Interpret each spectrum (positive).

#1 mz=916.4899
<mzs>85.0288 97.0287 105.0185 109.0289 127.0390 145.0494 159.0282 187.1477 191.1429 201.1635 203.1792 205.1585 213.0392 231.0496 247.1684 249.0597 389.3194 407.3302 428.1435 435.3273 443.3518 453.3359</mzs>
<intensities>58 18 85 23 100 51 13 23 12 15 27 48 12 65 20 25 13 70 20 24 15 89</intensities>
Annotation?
C45H74NO18+; most likely C45H70O18 as [M+NH4]+. No structure assigned. (p = 0.99). RT 5.5 min.
Assigned peaks: 453.3359 C30H45O3+ | 443.3518 C29H47O3+ | 435.3273 C30H43O2+ | 428.1435 C33H18N+ | 407.3302 C29H43O+ | 389.3194 C29H41+ | 249.0597 C9H13O8+ | 247.1684 C16H23O2+ | 231.0496 C9H11O7+ | 213.0392 C9H9O6+ | 205.1585 C14H21O+ | 203.1792 C15H23+ | 201.1635 C15H21+ | 191.1429 C13H19O+ | 187.1477 C14H19+ | 159.0282 C6H7O5+ | 145.0494 C6H9O4+ | 127.0390 C6H7O3+ | 109.0289 C6H5O2+ | 105.0185 C3H5O4+ | 97.0287 C5H5O2+ | 85.0288 C4H5O2+

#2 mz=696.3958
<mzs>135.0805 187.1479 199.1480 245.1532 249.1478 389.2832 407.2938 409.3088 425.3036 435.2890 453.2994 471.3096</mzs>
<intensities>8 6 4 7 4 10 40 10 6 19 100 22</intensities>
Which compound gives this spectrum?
C36H58NO12+; most likely C36H54O12 as [M+NH4]+. No structure assigned. (p = 0.98). RT 6.0 min.
Assigned peaks: 471.3096 C29H43O5+ | 453.2994 C29H41O4+ | 425.3036 C28H41O3+ | 409.3088 C28H41O2+ | 407.2938 C28H39O2+ | 249.1478 C15H21O3+ | 245.1532 C16H21O2+ | 187.1479 C14H19+ | 135.0805 C9H11O+

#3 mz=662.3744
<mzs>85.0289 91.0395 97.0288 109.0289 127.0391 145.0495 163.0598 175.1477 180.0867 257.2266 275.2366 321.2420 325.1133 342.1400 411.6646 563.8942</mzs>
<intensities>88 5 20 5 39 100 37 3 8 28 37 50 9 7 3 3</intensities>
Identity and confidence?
C32H56NO13+; most likely C32H52O13 as [M+NH4]+. No structure assigned. (p = 0.98). RT 5.5 min.
Assigned peaks: 342.1400 C12H24NO10+ | 325.1133 C12H21O10+ | 321.2420 C20H33O3+ | 275.2366 C19H31O+ | 257.2266 C19H29+ | 180.0867 C6H14NO5+ | 163.0598 C6H11O5+ | 145.0495 C6H9O4+ | 127.0391 C6H7O3+ | 109.0289 C6H5O2+ | 97.0288 C5H5O2+ | 91.0395 C3H7O3+ | 85.0289 C4H5O2+

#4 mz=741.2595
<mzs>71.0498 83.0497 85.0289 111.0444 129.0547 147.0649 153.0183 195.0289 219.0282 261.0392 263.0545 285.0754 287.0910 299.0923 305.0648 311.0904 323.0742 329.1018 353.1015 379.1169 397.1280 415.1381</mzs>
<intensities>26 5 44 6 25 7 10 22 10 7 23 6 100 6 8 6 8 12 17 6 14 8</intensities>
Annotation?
C34H45O18+; most likely C34H44O18 as [M+H]+. No structure assigned. (p = 1.00). RT 5.1 min.
Assigned peaks: 415.1381 C22H23O8+ | 397.1280 C22H21O7+ | 379.1169 C22H19O6+ | 353.1015 C20H17O6+ | 329.1018 C18H17O6+ | 311.0904 C18H15O5+ | 305.0648 C15H13O7+ | 299.0923 C17H15O5+ | 287.0910 C16H15O5+ | 285.0754 C16H13O5+ | 263.0545 C13H11O6+ | 261.0392 C13H9O6+ | 219.0282 C11H7O5+ | 195.0289 C9H7O5+ | 153.0183 C7H5O4+ | 147.0649 C6H11O4+ | 129.0547 C6H9O3+ | 111.0444 C6H7O2+ | 85.0289 C4H5O2+ | 83.0497 C5H7O+ | 71.0498 C4H7O+

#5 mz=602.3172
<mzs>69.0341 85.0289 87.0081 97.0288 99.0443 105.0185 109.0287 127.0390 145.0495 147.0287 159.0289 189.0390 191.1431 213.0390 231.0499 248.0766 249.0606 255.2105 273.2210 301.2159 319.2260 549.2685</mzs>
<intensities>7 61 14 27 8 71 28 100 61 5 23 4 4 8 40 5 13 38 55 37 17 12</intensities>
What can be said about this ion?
C29H48NO12+; most likely C29H44O12 as [M+NH4]+. No structure assigned. (p = 0.98). RT 5.6 min.
Assigned peaks: 549.2685 C29H41O10+ | 319.2260 C20H31O3+ | 301.2159 C20H29O2+ | 273.2210 C19H29O+ | 255.2105 C19H27+ | 249.0606 C9H13O8+ | 248.0766 C9H14NO7+ | 231.0499 C9H11O7+ | 213.0390 C9H9O6+ | 189.0390 C7H9O6+ | 159.0289 C6H7O5+ | 147.0287 C5H7O5+ | 145.0495 C6H9O4+ | 127.0390 C6H7O3+ | 109.0287 C6H5O2+ | 105.0185 C3H5O4+ | 99.0443 C5H7O2+ | 97.0288 C5H5O2+ | 87.0081 C3H3O3+ | 85.0289 C4H5O2+ | 69.0341 C4H5O+

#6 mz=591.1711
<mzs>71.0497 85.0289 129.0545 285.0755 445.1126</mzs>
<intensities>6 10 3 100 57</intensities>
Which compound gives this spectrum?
C28H31O14+; most likely C28H30O14 as [M+H]+. No structure assigned. (p = 1.00). RT 5.7 min.
Assigned peaks: 445.1126 C22H21O10+ | 285.0755 C16H13O5+ | 85.0289 C4H5O2+ | 71.0497 C4H7O+

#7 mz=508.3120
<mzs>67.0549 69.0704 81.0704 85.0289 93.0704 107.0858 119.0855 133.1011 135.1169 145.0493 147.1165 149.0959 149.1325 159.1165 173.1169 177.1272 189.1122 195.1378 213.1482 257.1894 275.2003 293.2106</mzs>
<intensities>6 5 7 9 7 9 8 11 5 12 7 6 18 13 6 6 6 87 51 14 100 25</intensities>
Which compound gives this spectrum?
C24H46NO10+; most likely C24H42O10 as [M+NH4]+. No structure assigned. (p = 0.97). RT 5.3 min.
Assigned peaks: 275.2003 C18H27O2+ | 257.1894 C18H25O+ | 213.1482 C12H21O3+ | 195.1378 C12H19O2+ | 189.1122 C9H17O4+ | 177.1272 C12H17O+ | 173.1169 C9H17O3+ | 159.1165 C12H15+ | 149.1325 C11H17+ | 149.0959 C10H13O+ | 147.1165 C11H15+ | 145.0493 C6H9O4+ | 135.1169 C10H15+ | 133.1011 C10H13+ | 119.0855 C9H11+ | 107.0858 C8H11+ | 93.0704 C7H9+ | 85.0289 C4H5O2+ | 81.0704 C6H9+ | 69.0704 C5H9+ | 67.0549 C5H7+

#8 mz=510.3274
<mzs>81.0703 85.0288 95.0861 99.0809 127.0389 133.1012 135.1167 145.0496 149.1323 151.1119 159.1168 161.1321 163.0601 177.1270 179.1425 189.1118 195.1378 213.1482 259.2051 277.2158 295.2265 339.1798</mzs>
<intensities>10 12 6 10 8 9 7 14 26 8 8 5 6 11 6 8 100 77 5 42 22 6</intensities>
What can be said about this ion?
C24H48NO10+; most likely C24H44O10 as [M+NH4]+. No structure assigned. (p = 0.98). RT 5.5 min.
Assigned peaks: 277.2158 C18H29O2+ | 259.2051 C18H27O+ | 213.1482 C12H21O3+ | 195.1378 C12H19O2+ | 189.1118 C9H17O4+ | 179.1425 C12H19O+ | 177.1270 C12H17O+ | 163.0601 C6H11O5+ | 161.1321 C12H17+ | 159.1168 C12H15+ | 151.1119 C10H15O+ | 149.1323 C11H17+ | 145.0496 C6H9O4+ | 135.1167 C10H15+ | 133.1012 C10H13+ | 127.0389 C6H7O3+ | 99.0809 C6H11O+ | 95.0861 C7H11+ | 85.0288 C4H5O2+ | 81.0703 C6H9+

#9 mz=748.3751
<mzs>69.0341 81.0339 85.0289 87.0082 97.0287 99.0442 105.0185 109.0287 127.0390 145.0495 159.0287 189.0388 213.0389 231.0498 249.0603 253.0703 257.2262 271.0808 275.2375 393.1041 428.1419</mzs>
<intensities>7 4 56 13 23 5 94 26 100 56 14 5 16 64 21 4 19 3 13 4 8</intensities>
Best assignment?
C35H58NO16+; most likely C35H54O16 as [M+NH4]+. No structure assigned. (p = 0.96). RT 5.6 min.
Assigned peaks: 428.1419 C15H26NO13+ | 275.2375 C19H31O+ | 257.2262 C19H29+ | 253.0703 C12H13O6+ | 249.0603 C9H13O8+ | 231.0498 C9H11O7+ | 213.0389 C9H9O6+ | 189.0388 C7H9O6+ | 159.0287 C6H7O5+ | 145.0495 C6H9O4+ | 127.0390 C6H7O3+ | 109.0287 C6H5O2+ | 105.0185 C3H5O4+ | 99.0442 C5H7O2+ | 97.0287 C5H5O2+ | 87.0082 C3H3O3+ | 85.0289 C4H5O2+ | 81.0339 C5H5O+ | 69.0341 C4H5O+

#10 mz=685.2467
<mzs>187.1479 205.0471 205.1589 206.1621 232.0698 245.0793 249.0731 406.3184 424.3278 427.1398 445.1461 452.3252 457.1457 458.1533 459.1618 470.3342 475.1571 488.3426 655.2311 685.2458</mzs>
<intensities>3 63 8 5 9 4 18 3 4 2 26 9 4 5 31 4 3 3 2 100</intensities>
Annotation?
C33H42NaO14+; most likely C33H42O14 as [M+Na]+. No structure assigned. (p = 0.95). RT 5.2 min.
Assigned peaks: 685.2458 C33H42NaO14+ precursor | 475.1571 C22H28NaO10+ | 459.1618 C22H28NaO9+ | 457.1457 C22H26NaO9+ | 445.1461 C21H26NaO9+ | 249.0731 C11H14NaO5+ | 245.0793 C12H14NaO4+ | 232.0698 C11H13NaO4+• | 205.1589 C14H21O+ | 205.0471 C9H10NaO4+

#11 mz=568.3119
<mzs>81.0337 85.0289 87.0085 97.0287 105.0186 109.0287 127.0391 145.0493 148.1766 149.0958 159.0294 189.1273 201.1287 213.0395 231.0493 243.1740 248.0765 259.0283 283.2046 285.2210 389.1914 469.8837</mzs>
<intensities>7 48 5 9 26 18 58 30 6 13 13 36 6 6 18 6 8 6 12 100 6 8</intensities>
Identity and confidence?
C29H46NO10+; most likely C29H42O10 as [M+NH4]+. No structure assigned. (p = 0.99). RT 6.8 min.
Assigned peaks: 285.2210 C20H29O+ | 283.2046 C20H27O+ | 248.0765 C9H14NO7+ | 243.1740 C17H23O+ | 231.0493 C9H11O7+ | 213.0395 C9H9O6+ | 189.1273 C13H17O+ | 159.0294 C6H7O5+ | 149.0958 C10H13O+ | 145.0493 C6H9O4+ | 127.0391 C6H7O3+ | 109.0287 C6H5O2+ | 105.0186 C3H5O4+ | 97.0287 C5H5O2+ | 87.0085 C3H3O3+ | 85.0289 C4H5O2+ | 81.0337 C5H5O+

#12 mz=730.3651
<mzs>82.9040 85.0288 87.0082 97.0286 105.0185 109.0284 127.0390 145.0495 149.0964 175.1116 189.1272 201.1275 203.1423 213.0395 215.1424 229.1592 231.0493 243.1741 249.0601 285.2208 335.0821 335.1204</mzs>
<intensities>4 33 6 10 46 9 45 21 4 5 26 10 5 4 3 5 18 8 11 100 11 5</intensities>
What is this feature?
C35H56NO15+; most likely C35H52O15 as [M+NH4]+. No structure assigned. Class: Prenol lipids. (p = 0.98). RT 6.3 min.
Assigned peaks: 335.1204 C10H23O12+ | 335.0821 C9H19O13+ | 285.2208 C20H29O+ | 249.0601 C9H13O8+ | 243.1741 C17H23O+ | 231.0493 C9H11O7+ | 229.1592 C16H21O+ | 203.1423 C14H19O+ | 201.1275 C14H17O+ | 189.1272 C13H17O+ | 175.1116 C12H15O+ | 149.0964 C10H13O+ | 145.0495 C6H9O4+ | 127.0390 C6H7O3+ | 109.0284 C6H5O2+ | 105.0185 C3H5O4+ | 97.0286 C5H5O2+ | 87.0082 C3H3O3+ | 85.0288 C4H5O2+

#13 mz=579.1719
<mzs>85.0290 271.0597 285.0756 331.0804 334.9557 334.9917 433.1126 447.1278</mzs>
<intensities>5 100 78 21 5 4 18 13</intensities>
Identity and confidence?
C27H31O14+; most likely C27H30O14 as [M+H]+. No structure assigned. (p = 0.95). RT 5.2 min.
Assigned peaks: 447.1278 C22H23O10+ | 433.1126 C21H21O10+ | 331.0804 C17H15O7+ | 285.0756 C16H13O5+ | 271.0597 C15H11O5+ | 85.0290 C4H5O2+

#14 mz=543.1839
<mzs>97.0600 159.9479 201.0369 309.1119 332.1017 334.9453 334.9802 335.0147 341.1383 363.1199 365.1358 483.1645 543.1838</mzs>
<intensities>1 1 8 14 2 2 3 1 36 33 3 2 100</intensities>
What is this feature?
C26H32NaO11+; most likely C26H32O11 as [M+Na]+. No structure assigned. (p = 0.99). RT 5.2 min.
Assigned peaks: 543.1838 C26H32NaO11+ precursor | 365.1358 C20H22NaO5+ | 363.1199 C20H20NaO5+ | 341.1383 C20H21O5+ | 309.1119 C19H17O4+ | 201.0369 C6H10NaO6+

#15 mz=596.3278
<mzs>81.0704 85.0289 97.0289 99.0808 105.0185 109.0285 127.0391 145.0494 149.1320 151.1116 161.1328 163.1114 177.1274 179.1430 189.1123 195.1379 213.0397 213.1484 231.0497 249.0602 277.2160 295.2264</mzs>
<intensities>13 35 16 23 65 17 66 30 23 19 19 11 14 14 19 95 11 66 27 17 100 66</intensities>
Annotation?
C27H50NO13+; most likely C27H46O13 as [M+NH4]+. No structure assigned. (p = 0.94). RT 5.7 min.
Assigned peaks: 295.2264 C18H31O3+ | 277.2160 C18H29O2+ | 249.0602 C9H13O8+ | 231.0497 C9H11O7+ | 213.1484 C12H21O3+ | 213.0397 C9H9O6+ | 195.1379 C12H19O2+ | 189.1123 C9H17O4+ | 179.1430 C12H19O+ | 177.1274 C12H17O+ | 163.1114 C11H15O+ | 161.1328 C12H17+ | 151.1116 C10H15O+ | 149.1320 C11H17+ | 145.0494 C6H9O4+ | 127.0391 C6H7O3+ | 109.0285 C6H5O2+ | 105.0185 C3H5O4+ | 99.0808 C6H11O+ | 97.0289 C5H5O2+ | 85.0289 C4H5O2+ | 81.0704 C6H9+

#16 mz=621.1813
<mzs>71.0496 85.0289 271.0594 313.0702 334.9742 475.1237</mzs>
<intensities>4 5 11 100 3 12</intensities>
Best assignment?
C29H33O15+; most likely C29H32O15 as [M+H]+. No structure assigned. (p = 0.99). RT 5.2 min.
Possible structures for C29H32O15 [M+H]+ (probability): 8% CC(=O)Oc1ccc(-c2cc(=O)c3c(O)cc(OC4OC(COC5OC(C)C(O)C(O)C5O)C(O)C(O)C4O)cc3o2)cc1 (in silico) | 7% CC(=O)Oc1c(C)c(OC2OC(CO)C(O)C(O)C2OC2OC(C)C(O)C(O)C2O)cc2c1C(=O)c1ccc(O)cc1C2=O | 5% CC(=O)Oc1ccc(-c2coc3cc(OC4OC(COC5OC(C)C(O)C(O)C5O)C(O)C(O)C4O)cc(O)c3c2=O)cc1 (in silico) | 80% something else
Assigned peaks: 475.1237 C23H23O11+ | 313.0702 C17H13O6+ | 271.0594 C15H11O5+ | 85.0289 C4H5O2+

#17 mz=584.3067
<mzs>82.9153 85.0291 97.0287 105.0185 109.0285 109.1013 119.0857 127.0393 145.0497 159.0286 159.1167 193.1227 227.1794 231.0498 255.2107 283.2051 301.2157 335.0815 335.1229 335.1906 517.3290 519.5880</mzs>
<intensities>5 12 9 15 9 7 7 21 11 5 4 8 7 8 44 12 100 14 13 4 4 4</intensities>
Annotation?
C29H46NO11+; most likely C29H42O11 as [M+NH4]+. No structure assigned. (p = 0.96). RT 6.5 min.
Assigned peaks: 335.1229 C13H21NO9+• | 301.2157 C20H29O2+ | 283.2051 C20H27O+ | 255.2107 C19H27+ | 231.0498 C9H11O7+ | 227.1794 C17H23+ | 193.1227 C12H17O2+ | 159.1167 C12H15+ | 159.0286 C6H7O5+ | 145.0497 C6H9O4+ | 127.0393 C6H7O3+ | 119.0857 C9H11+ | 109.1013 C8H13+ | 109.0285 C6H5O2+ | 105.0185 C3H5O4+ | 97.0287 C5H5O2+ | 85.0291 C4H5O2+

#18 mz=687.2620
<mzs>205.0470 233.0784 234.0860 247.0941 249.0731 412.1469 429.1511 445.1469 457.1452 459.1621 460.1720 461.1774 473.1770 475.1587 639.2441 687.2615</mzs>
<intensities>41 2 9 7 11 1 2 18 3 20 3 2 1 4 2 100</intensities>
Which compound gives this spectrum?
C33H44NaO14+; most likely C33H44O14 as [M+Na]+. No structure assigned. (p = 0.97). RT 5.1 min.
Assigned peaks: 687.2615 C33H44NaO14+ precursor | 461.1774 C22H30NaO9+ | 459.1621 C22H28NaO9+ | 457.1452 C22H26NaO9+ | 445.1469 C21H26NaO9+ | 429.1511 C21H26NaO8+ | 249.0731 C11H14NaO5+ | 247.0941 C12H16NaO4+ | 234.0860 C11H15NaO4+• | 233.0784 C11H14NaO4+ | 205.0470 C9H10NaO4+

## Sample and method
Sample origin: Pycnanthemum tenuifolium
MS platform: Orbitrap Fusion
Study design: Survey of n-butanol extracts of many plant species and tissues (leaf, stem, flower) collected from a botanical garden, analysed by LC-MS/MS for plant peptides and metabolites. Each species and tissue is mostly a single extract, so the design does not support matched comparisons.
Material: stem
Setting: botanical garden, adult live plants
Project: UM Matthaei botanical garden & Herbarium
Tags: Plant peptides
